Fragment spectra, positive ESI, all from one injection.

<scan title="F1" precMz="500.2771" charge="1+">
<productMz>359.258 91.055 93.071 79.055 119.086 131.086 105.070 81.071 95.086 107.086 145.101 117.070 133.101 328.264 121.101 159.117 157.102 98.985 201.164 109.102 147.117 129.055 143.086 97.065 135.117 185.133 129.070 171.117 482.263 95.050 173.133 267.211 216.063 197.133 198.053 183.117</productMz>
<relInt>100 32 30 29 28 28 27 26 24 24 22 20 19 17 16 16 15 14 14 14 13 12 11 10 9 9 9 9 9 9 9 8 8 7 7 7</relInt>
<label>"C23H35O3+" "C7H7+" "C7H9+" "C6H7+" "C9H11+" "C10H11+" "C8H9+" "C6H9+" "C7H11+" "C8H11+" "" "C9H9+" "" "C22H34NO+" "C9H13+" "C12H15+" "C12H13+" "H4O4P+" "C15H21+" "C8H13+" "C11H15+" "C6H9O3+" "C11H11+" "C6H9O+" "C10H15+" "C14H17+" "C10H9+" "C13H15+" "" "C6H7O+" "C13H17+" "C20H27+" "C5H15NO6P+" "C15H17+" "C5H13NO5P+" "C14H15+"</label>
</scan>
Level 3: LPE 20:5 | C25H42NO7P | [M+H]+. Double-bond position and branching are not determined. Eluted at 9.7 min.

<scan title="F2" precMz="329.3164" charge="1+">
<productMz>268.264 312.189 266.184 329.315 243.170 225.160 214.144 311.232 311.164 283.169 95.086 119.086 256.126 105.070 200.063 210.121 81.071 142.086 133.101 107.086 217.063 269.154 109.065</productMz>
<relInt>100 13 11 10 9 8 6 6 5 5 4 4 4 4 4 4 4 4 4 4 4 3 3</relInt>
<label>"C17H34NO+" "" "" "C19H41N2O2+ precursor" "" "" "" "" "" "" "C7H11+" "C9H11+" "" "" "" "" "" "" "" "" "" "" ""</label>
</scan>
C19H41N2O2+; most likely C19H40N2O2 as [M+H]+. No structure assigned. Eluted at 9.7 min.
Ranked candidates for C19H40N2O2 [M+H]+: N,N-dimethyl-3-(tetradecanoylamino)propan-1-amine oxide, CCCCCCCCCCCCCC(=O)NCCC[N+](C)(C)[O-] (0.30); something else (0.70)

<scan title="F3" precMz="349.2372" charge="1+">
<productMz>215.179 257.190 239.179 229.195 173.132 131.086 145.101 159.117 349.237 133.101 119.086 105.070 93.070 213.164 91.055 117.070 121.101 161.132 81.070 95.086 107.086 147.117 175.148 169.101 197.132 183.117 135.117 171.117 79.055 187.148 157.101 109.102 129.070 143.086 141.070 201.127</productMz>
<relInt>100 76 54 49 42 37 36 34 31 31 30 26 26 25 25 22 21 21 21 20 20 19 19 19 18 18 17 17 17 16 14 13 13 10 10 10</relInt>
<label>"C16H23+" "C18H25O+" "C18H23+" "C17H25+" "C13H17+" "C10H11+" "" "C12H15+" "C21H33O4+ precursor" "" "C9H11+" "C8H9+" "C7H9+" "C16H21+" "C7H7+" "C9H9+" "C9H13+" "C12H17+" "C6H9+" "C7H11+" "C8H11+" "C11H15+" "C13H19+" "C13H13+" "" "C14H15+" "C10H15+" "C13H15+" "C6H7+" "C14H19+" "C12H13+" "C8H13+" "C10H9+" "C11H11+" "C11H9+" "C14H17O+"</label>
</scan>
Ion formula C21H33O4+; adduct and structure open. Eluted at 9.7 min.

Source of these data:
Source given for the study: environmental samples
Instrument: Q Exactive
Preparation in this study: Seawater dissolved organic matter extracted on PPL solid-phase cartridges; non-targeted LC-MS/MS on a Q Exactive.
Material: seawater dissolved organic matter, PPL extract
Extract: PPL solid-phase extraction
Setting: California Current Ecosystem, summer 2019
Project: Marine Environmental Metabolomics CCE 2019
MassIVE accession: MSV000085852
